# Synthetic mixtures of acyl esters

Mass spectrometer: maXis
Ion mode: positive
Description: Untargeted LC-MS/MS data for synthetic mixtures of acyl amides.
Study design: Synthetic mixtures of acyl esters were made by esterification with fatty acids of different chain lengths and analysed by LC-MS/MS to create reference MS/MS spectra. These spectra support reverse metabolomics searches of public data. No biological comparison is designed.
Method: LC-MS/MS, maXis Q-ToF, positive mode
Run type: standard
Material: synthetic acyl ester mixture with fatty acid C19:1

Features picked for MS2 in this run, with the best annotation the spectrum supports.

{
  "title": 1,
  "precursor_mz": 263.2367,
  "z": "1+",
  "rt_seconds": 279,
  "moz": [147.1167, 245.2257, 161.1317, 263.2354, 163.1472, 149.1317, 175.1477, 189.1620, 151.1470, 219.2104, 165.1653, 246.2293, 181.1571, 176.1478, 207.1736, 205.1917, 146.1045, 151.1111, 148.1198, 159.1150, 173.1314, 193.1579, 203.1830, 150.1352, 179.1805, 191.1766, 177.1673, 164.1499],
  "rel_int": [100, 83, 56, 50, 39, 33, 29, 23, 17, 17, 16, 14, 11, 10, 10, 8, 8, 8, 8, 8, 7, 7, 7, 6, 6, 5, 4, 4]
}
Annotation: Composition C18H31O+; not identified further.
Assigned peaks: 147.1167 = C11H15+; 151.1111 = C10H15O+; 151.1470 = C11H19+; 161.1317 = C12H17+; 163.1472 = C12H19+; 175.1477 = C13H19+ loss of C5H12O; 193.1579 = C13H21O+ loss of C5H10; 207.1736 = C14H23O+ loss of C4H8; 219.2104 = C16H27+ loss of C2H4O; 245.2257 = C18H29+ loss of H2O; 263.2354 = precursor

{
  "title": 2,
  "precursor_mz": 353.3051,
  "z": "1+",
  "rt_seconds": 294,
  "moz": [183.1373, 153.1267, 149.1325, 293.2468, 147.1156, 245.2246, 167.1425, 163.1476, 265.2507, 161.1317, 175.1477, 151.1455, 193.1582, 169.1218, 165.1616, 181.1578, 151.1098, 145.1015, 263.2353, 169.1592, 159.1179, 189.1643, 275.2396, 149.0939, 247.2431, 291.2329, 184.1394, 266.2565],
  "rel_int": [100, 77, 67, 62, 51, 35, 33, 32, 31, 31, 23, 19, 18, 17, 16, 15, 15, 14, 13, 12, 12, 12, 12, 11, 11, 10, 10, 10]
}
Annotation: Ion C22H41O3+, likely [M+H]+ of C22H40O3; structure open.
Assigned peaks: 145.1015 = C11H13+; 147.1156 = C11H15+; 153.1267 = C10H17O+; 161.1317 = C12H17+; 163.1476 = C12H19+; 167.1425 = C11H19O+; 169.1218 = C10H17O2+; 169.1592 = C11H21O+; 175.1477 = C13H19+; 181.1578 = C12H21O+; 183.1373 = C11H19O2+; 189.1643 = C14H21+; 193.1582 = C13H21O+; 263.2353 = C18H31O+ loss of C4H10O2; 293.2468 = C19H33O2+ loss of C3H8O

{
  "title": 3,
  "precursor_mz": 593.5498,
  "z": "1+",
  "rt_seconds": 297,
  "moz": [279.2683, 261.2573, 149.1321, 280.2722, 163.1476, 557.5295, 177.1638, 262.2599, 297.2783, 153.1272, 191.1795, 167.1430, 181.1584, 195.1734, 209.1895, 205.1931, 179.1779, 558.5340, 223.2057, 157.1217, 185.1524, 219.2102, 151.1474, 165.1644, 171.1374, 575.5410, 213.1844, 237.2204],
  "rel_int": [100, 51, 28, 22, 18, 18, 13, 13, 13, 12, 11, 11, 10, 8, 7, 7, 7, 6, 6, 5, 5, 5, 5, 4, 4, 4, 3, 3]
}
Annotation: Composition C38H73O4+; not identified further.
Assigned peaks: 151.1474 = C11H19+; 153.1272 = C10H17O+; 157.1217 = C9H17O2+; 163.1476 = C12H19+; 165.1644 = C12H21+; 167.1430 = C11H19O+; 177.1638 = C13H21+; 181.1584 = C12H21O+; 185.1524 = C11H21O2+; 191.1795 = C14H23+; 195.1734 = C13H23O+; 209.1895 = C14H25O+; 219.2102 = C16H27+; 223.2057 = C15H27O+; 261.2573 = C19H33+; 279.2683 = C19H35O+; 297.2783 = C19H37O2+; 557.5295 = C38H69O2+ loss of 2 H2O

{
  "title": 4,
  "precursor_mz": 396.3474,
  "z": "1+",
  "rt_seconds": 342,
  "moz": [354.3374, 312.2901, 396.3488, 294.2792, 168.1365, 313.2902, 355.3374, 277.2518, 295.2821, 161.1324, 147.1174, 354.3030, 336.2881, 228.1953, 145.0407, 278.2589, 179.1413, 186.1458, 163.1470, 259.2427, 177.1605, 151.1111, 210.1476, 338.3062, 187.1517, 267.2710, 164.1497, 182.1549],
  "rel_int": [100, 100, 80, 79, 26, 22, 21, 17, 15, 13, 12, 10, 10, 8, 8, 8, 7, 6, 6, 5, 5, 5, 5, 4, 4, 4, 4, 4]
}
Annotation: Composition C24H46NO3+; not identified further.
Assigned peaks: 147.1174 = C11H15+; 151.1111 = C10H15O+; 161.1324 = C12H17+; 163.1470 = C12H19+; 210.1476 = C12H20NO2+; 228.1953 = C13H26NO2+; 277.2518 = C19H33O+; 294.2792 = C19H36NO+; 312.2901 = C19H38NO2+ loss of C5H8O; 336.2881 = C21H38NO2+ loss of C3H8O; 354.3374 = C22H44NO2+ loss of C2H2O; 396.3488 = precursor

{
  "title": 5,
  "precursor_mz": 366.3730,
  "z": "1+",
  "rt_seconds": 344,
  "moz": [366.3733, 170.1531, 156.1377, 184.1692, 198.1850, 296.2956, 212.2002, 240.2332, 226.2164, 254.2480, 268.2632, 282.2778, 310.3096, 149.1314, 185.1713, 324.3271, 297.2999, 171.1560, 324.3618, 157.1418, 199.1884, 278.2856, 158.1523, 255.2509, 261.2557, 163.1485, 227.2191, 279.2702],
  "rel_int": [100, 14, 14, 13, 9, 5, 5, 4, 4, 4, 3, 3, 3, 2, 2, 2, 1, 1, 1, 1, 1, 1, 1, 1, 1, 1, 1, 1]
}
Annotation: Composition C24H48NO+; not identified further. Likely class: Fatty Acyls.
Assigned peaks: 156.1377 = C9H18NO+; 163.1485 = C12H19+; 170.1531 = C10H20NO+; 184.1692 = C11H22NO+; 198.1850 = C12H24NO+; 212.2002 = C13H26NO+; 226.2164 = C14H28NO+; 254.2480 = C16H32NO+; 268.2632 = C17H34NO+ loss of C7H14; 282.2778 = C18H36NO+ loss of C6H12; 296.2956 = C19H38NO+ loss of C5H10; 310.3096 = C20H40NO+ loss of C4H8; 324.3271 = C21H42NO+ loss of C3H6; 324.3618 = C22H46N+ loss of C2H2O; 366.3733 = precursor

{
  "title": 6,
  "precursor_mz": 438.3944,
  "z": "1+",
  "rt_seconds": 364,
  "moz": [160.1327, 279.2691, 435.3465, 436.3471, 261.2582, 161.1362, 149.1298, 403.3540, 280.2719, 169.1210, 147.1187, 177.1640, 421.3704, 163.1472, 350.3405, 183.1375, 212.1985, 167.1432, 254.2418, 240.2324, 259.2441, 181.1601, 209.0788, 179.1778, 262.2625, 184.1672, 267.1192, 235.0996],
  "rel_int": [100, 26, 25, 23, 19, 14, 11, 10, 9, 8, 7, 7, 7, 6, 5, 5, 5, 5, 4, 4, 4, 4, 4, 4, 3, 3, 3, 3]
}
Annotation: Composition C27H52NO3+; not identified further.
Assigned peaks: 160.1327 = C8H18NO2+; 163.1472 = C12H19+; 167.1432 = C11H19O+; 169.1210 = C10H17O2+; 177.1640 = C13H21+; 183.1375 = C11H19O2+; 261.2582 = C19H33+; 350.3405 = C23H44NO+ loss of C4H8O2

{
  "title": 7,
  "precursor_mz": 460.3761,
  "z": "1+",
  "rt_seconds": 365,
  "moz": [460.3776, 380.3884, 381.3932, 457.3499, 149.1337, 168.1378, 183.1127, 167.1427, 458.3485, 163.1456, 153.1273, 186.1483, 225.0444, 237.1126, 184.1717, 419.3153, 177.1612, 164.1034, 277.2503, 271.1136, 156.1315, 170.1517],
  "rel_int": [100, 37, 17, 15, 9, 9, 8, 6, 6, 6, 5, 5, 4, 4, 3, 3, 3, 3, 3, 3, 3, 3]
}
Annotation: Composition C27H51NNaO3+; not identified further. Another ion of the same compound would help confirm this.
Assigned peaks: 153.1273 = C10H17O+; 164.1034 = C8H15NNaO+; 167.1427 = C11H19O+; 168.1378 = C10H18NO+; 186.1483 = C10H20NO2+; 277.2503 = C17H34NaO+; 380.3884 = C25H50NO+ loss of C2HNaO2; 460.3776 = precursor

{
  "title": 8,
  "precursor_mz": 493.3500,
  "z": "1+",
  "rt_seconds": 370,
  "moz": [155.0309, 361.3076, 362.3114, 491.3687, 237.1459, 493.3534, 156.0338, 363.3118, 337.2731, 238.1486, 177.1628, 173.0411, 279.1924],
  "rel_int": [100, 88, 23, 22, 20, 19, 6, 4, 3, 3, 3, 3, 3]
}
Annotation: Composition C27H50NaO6+; not identified further.
Assigned peaks: 155.0309 = C5H8NaO4+; 237.1459 = C12H22NaO3+; 361.3076 = C22H42NaO2+; 493.3534 = precursor
